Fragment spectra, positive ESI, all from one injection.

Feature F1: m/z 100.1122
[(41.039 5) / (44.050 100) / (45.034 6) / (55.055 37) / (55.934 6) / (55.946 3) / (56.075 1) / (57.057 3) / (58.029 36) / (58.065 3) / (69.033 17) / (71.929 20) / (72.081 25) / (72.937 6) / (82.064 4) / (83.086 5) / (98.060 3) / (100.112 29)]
C6H14N+; most likely C6H13N as [M+H]+. No structure assigned. Confidence 0.97.
Ranked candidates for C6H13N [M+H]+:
0.13 CC1CCCCN1
0.06 Cyclohexylamine, NC1CCCCC1
0.03 2,5-dimethylpyrrolidine, CC1CCC(C)N1
0.78 not listed
Peaks:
m/z 100.112 C6H14N+ precursor
m/z 83.086 C6H11+ loss of NH3
m/z 72.081 C4H10N+ loss of C2H4
m/z 55.055 C4H7+ loss of C2H7N
m/z 44.050 C2H6N+ loss of C4H8
m/z 41.039 C3H5+ loss of C3H9N

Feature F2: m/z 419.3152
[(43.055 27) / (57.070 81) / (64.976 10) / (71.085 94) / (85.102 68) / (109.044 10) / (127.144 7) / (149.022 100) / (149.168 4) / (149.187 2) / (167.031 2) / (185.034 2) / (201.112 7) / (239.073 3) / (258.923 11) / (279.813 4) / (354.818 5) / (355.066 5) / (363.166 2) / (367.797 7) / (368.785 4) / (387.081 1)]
[M+H]+, C26H42O4, c1ccc(C(=O)OCCC(C)CC(C)(C)C)c(C(=O)OCCC(C)CC(C)(C)C)c1, Bis(3,5,5-trimethylhexyl) phthalate [level 2] The spectrum does not separate it from Maxacalcitol (C=C1C(=CC=C2CCCC3(C)C2CCC3C(C)OCCC(C)(C)O)CC(O)CC1O).
Peaks:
m/z 149.022 C8H5O3+
m/z 85.102 C6H13+
m/z 71.085 C5H11+
m/z 57.070 C4H9+
m/z 43.055 C3H7+

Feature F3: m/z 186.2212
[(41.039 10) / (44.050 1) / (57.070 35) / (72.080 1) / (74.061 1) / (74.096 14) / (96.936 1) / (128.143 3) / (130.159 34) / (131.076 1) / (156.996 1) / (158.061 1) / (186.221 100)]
Composition C12H28N+; not identified further. Class: Organonitrogen compounds. Confidence 1.00.
Peaks:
m/z 186.221 C12H28N+ precursor
m/z 130.159 C8H20N+ loss of C4H8
m/z 128.143 C8H18N+ loss of C4H10
m/z 74.096 C4H12N+
m/z 57.070 C4H9+
m/z 41.039 C3H5+

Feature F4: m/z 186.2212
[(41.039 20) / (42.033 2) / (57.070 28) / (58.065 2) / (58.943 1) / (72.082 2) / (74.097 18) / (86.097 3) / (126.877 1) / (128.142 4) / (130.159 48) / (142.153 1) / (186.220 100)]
C12H27N, seen as [M+H]+. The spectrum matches Tributylamine, CCCCN(CCCC)CCCC (MSI level 2). Regioisomers cannot be ruled out by MS2.
Peaks:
m/z 186.220 C12H28N+ precursor
m/z 130.159 C8H20N+ (*N(CCCC)CCCC)
m/z 128.142 C8H18N+ (*N(CCCC)CCCC)
m/z 86.097 C5H12N+
m/z 74.097 C4H12N+
m/z 72.082 C4H10N+
m/z 57.070 C4H9+ (*CCCC)

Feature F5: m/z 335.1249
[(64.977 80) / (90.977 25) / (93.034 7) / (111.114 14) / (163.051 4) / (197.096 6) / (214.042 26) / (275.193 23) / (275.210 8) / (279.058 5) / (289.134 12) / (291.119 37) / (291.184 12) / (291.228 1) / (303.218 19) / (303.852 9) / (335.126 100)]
Unassigned.

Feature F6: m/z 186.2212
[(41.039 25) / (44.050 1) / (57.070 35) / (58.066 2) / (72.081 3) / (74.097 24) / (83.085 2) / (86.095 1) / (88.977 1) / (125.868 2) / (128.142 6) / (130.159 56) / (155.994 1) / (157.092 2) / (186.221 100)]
Putatively Tributylamine (C12H27N, [M+H]+): CCCCN(CCCC)CCCC Stereochemistry is not determined.
Peaks:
m/z 186.221 C12H28N+ precursor
m/z 130.159 C8H20N+ (*N(CCCC)CCCC)
m/z 128.142 C8H18N+ (*N(CCCC)CCCC)
m/z 86.095 C5H12N+
m/z 74.097 C4H12N+
m/z 72.081 C4H10N+
m/z 57.070 C4H9+ (*CCCC)

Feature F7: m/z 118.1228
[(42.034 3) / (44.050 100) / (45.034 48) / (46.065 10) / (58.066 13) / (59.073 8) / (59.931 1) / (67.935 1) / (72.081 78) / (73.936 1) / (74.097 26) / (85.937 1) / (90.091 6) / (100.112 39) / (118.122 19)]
C6H15NO, seen as [M+H]+. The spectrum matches N,N-Diethylethanolamine, CCN(CC)CCO (MSI level 2). Class: Organonitrogen compounds.
Peaks:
m/z 118.122 C6H16NO+ precursor
m/z 100.112 C6H14N+ loss of H2O
m/z 74.097 C4H12N+ loss of C2H4O
m/z 72.081 C4H10N+ loss of C2H6O
m/z 58.066 C3H8N+ loss of C3H8O
m/z 46.065 C2H8N+ loss of C4H8O
m/z 45.034 C2H5O+ loss of C4H11N
m/z 44.050 C2H6N+ loss of C4H10O

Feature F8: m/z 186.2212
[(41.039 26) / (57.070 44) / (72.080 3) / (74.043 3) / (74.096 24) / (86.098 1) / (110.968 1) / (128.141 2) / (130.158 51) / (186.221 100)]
Level 2: Tributylamine | C12H27N | [M+H]+ | N(CCCC)(CCCC)CCCC.
Peaks:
m/z 186.221 C12H28N+ precursor
m/z 130.158 C8H20N+ (*N(CCCC)CCCC)
m/z 74.096 C4H12N+
m/z 72.080 C4H10N+
m/z 57.070 C4H9+ (*CCCC)

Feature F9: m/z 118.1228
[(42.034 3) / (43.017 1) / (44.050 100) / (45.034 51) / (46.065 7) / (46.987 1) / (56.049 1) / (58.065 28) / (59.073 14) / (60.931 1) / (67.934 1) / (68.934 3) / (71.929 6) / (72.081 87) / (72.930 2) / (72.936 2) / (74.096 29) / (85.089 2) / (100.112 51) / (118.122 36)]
C6H15NO, seen as [M+H]+. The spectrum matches N,N-Diethylethanolamine, CCN(CC)CCO (MSI level 2). (Organic nitrogen compounds / Organonitrogen compounds).
Peaks:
m/z 118.122 C6H16NO+ precursor
m/z 100.112 C6H14N+ loss of H2O
m/z 74.096 C4H12N+ loss of C2H4O
m/z 72.081 C4H10N+ loss of C2H6O
m/z 58.065 C3H8N+ loss of C3H8O
m/z 56.049 C3H6N+ loss of C3H10O
m/z 46.065 C2H8N+ loss of C4H8O
m/z 45.034 C2H5O+ loss of C4H11N
m/z 44.050 C2H6N+ loss of C4H10O

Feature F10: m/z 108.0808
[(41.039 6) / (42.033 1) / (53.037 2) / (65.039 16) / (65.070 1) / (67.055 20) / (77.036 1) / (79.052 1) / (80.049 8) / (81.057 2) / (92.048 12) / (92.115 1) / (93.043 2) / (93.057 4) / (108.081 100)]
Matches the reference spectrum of 2,6-Dimethylpyridine. Formula C7H9N, ion [M+H]+, structure Cc1cccc(C)n1. A positional isomer or stereoisomer could give the same spectrum. Compound class: Organoheterocyclic compounds > Pyridines and derivatives.
Peaks:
m/z 108.081 C7H10N+ precursor
m/z 93.057 C6H7N+•
m/z 92.048 C6H6N+ loss of CH4
m/z 80.049 C5H6N+ loss of C2H4
m/z 67.055 C5H7+ loss of C2H3N
m/z 65.039 C5H5+ loss of C2H5N
m/z 42.033 C2H4N+ loss of C5H6
m/z 41.039 C3H5+ loss of C4H5N

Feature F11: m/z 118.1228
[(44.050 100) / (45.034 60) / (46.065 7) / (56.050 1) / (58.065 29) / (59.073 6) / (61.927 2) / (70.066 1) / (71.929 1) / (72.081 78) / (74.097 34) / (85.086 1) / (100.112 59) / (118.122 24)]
C6H15NO, seen as [M+H]+. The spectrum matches N,N-Diethylethanolamine, CCN(CC)CCO (MSI level 2). Belongs to Organic nitrogen compounds / Organonitrogen compounds.
Peaks:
m/z 118.122 C6H16NO+ precursor
m/z 100.112 C6H14N+ loss of H2O
m/z 74.097 C4H12N+ loss of C2H4O
m/z 72.081 C4H10N+ loss of C2H6O
m/z 70.066 C4H8N+ loss of C2H8O
m/z 58.065 C3H8N+ loss of C3H8O
m/z 56.050 C3H6N+ loss of C3H10O
m/z 46.065 C2H8N+ loss of C4H8O
m/z 45.034 C2H5O+ loss of C4H11N
m/z 44.050 C2H6N+ loss of C4H10O

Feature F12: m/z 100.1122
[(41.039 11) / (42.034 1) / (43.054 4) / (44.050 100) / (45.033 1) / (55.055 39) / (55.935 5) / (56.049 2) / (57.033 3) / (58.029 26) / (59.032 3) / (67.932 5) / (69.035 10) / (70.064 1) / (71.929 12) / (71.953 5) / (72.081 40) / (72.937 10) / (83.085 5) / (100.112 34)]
C6H14N+; most likely C6H13N as [M+H]+. No structure assigned. Confidence 0.97.
Ranked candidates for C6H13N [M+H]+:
0.13 CC1CCCCN1
0.06 Cyclohexylamine, NC1CCCCC1
0.03 2,5-dimethylpyrrolidine, CC1CCC(C)N1
0.78 not listed
Peaks:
m/z 100.112 C6H14N+ precursor
m/z 83.085 C6H11+ loss of NH3
m/z 72.081 C4H10N+ loss of C2H4
m/z 55.055 C4H7+ loss of C2H7N
m/z 44.050 C2H6N+ loss of C4H8
m/z 43.054 C3H7+ loss of C3H7N
m/z 41.039 C3H5+ loss of C3H9N

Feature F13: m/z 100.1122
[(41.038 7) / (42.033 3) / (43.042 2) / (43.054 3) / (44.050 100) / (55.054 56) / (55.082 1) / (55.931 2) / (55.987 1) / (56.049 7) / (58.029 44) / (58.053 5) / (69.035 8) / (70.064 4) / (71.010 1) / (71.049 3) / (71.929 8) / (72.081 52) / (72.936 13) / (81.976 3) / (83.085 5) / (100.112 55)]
C6H14N+; most likely C6H13N as [M+H]+. No structure assigned. Confidence 0.97.
Ranked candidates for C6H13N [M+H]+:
0.13 CC1CCCCN1
0.06 Cyclohexylamine, NC1CCCCC1
0.03 2,5-dimethylpyrrolidine, CC1CCC(C)N1
0.78 not listed
Peaks:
m/z 100.112 C6H14N+ precursor
m/z 83.085 C6H11+ loss of NH3
m/z 72.081 C4H10N+ loss of C2H4
m/z 56.049 C3H6N+ loss of C3H8
m/z 55.054 C4H7+ loss of C2H7N
m/z 44.050 C2H6N+ loss of C4H8
m/z 41.038 C3H5+ loss of C3H9N

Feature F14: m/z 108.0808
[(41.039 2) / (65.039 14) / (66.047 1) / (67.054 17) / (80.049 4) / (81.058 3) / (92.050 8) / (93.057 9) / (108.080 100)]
2,6-Dimethylpyridine, C7H9N, [M+H]+, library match (level 2). SMILES Cc1cccc(C)n1. Belongs to Organoheterocyclic compounds / Pyridines and derivatives.
Peaks:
m/z 108.080 C7H10N+ precursor
m/z 93.057 C6H7N+•
m/z 92.050 C6H6N+ loss of CH4
m/z 80.049 C5H6N+ loss of C2H4
m/z 67.054 C5H7+ loss of C2H3N
m/z 65.039 C5H5+ loss of C2H5N

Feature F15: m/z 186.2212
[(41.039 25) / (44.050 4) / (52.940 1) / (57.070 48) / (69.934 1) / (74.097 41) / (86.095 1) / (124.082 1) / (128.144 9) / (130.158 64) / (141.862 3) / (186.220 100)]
Composition C12H28N+; not identified further. Class: Organonitrogen compounds. Confidence 1.00.
Peaks:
m/z 186.220 C12H28N+ precursor
m/z 130.158 C8H20N+ loss of C4H8
m/z 74.097 C4H12N+
m/z 57.070 C4H9+
m/z 44.050 C2H6N+
m/z 41.039 C3H5+

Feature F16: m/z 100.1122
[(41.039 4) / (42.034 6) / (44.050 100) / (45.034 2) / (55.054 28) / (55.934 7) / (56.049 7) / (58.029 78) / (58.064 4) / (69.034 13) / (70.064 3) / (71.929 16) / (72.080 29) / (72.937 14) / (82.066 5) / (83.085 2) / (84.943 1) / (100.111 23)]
C6H14N+; most likely C6H13N as [M+H]+. No structure assigned. Confidence 0.97.
Ranked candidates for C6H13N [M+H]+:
0.13 CC1CCCCN1
0.06 Cyclohexylamine, NC1CCCCC1
0.03 2,5-dimethylpyrrolidine, CC1CCC(C)N1
0.78 not listed
Peaks:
m/z 100.111 C6H14N+ precursor
m/z 72.080 C4H10N+ loss of C2H4
m/z 58.064 C3H8N+ loss of C3H6
m/z 56.049 C3H6N+ loss of C3H8
m/z 55.054 C4H7+ loss of C2H7N
m/z 44.050 C2H6N+ loss of C4H8
m/z 42.034 C2H4N+ loss of C4H10

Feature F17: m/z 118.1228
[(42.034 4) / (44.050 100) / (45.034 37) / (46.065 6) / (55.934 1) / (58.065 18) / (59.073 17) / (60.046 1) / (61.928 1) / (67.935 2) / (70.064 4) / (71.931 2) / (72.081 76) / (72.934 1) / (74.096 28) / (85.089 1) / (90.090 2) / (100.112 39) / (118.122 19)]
N,N-Diethylethanolamine, C6H15NO, [M+H]+, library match (level 2). SMILES CCN(CC)CCO. Class: Organic nitrogen compounds / Organonitrogen compounds.
Peaks:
m/z 118.122 C6H16NO+ precursor
m/z 100.112 C6H14N+ loss of H2O
m/z 74.096 C4H12N+ loss of C2H4O
m/z 72.081 C4H10N+ loss of C2H6O
m/z 58.065 C3H8N+ loss of C3H8O
m/z 46.065 C2H8N+ loss of C4H8O
m/z 45.034 C2H5O+ loss of C4H11N
m/z 44.050 C2H6N+ loss of C4H10O

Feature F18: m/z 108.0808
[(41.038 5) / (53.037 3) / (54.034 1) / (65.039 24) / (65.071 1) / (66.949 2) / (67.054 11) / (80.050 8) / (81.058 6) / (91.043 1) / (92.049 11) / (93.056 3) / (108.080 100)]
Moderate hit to 2,6-Dimethylpyridine, Cc1cccc(C)n1; C7H9N as [M+H]+. The formula is firmer than the structure. Compound class: Organoheterocyclic compounds > Pyridines and derivatives.
Peaks:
m/z 108.080 C7H10N+ precursor
m/z 93.056 C6H7N+•
m/z 92.049 C6H6N+ loss of CH4
m/z 80.050 C5H6N+ loss of C2H4
m/z 67.054 C5H7+ loss of C2H3N
m/z 65.039 C5H5+ loss of C2H5N
m/z 41.038 C3H5+ loss of C4H5N

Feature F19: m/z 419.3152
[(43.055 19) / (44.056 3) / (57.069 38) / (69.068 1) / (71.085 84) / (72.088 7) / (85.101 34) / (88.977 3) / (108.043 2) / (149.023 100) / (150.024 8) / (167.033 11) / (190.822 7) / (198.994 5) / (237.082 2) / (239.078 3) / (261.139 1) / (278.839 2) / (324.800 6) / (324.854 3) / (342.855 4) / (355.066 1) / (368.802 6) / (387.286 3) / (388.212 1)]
C26H42O4, seen as [M+H]+. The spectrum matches Bis(3,5,5-trimethylhexyl) phthalate, CC(CCOC(=O)c1ccccc1C(=O)OCCC(C)CC(C)(C)C)CC(C)(C)C (MSI level 2). Isomers are not excluded.
Peaks:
m/z 167.033 C8H7O4+
m/z 149.023 C8H5O3+
m/z 85.101 C6H13+
m/z 71.085 C5H11+
m/z 57.069 C4H9+
m/z 43.055 C3H7+

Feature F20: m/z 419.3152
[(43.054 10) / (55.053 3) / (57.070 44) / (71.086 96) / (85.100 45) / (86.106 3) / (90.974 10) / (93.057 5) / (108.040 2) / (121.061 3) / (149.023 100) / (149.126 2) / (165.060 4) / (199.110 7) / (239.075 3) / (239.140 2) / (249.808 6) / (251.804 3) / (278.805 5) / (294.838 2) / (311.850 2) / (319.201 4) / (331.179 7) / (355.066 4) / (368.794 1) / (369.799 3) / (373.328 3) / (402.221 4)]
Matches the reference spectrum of Bis(3,5,5-trimethylhexyl) phthalate. Formula C26H42O4, ion [M+H]+, structure CC(CCOC(=O)c1ccccc1C(=O)OCCC(C)CC(C)(C)C)CC(C)(C)C. Could also be Maxacalcitol (C=C1C(=CC=C2CCCC3(C)C2CCC3C(C)OCCC(C)(C)O)CC(O)CC1O).
Peaks:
m/z 149.023 C8H5O3+
m/z 85.100 C6H13+
m/z 71.086 C5H11+
m/z 57.070 C4H9+
m/z 43.054 C3H7+

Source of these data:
Species: Homo sapiens
Instrument: 6545 Q-TOF LC/MS
Data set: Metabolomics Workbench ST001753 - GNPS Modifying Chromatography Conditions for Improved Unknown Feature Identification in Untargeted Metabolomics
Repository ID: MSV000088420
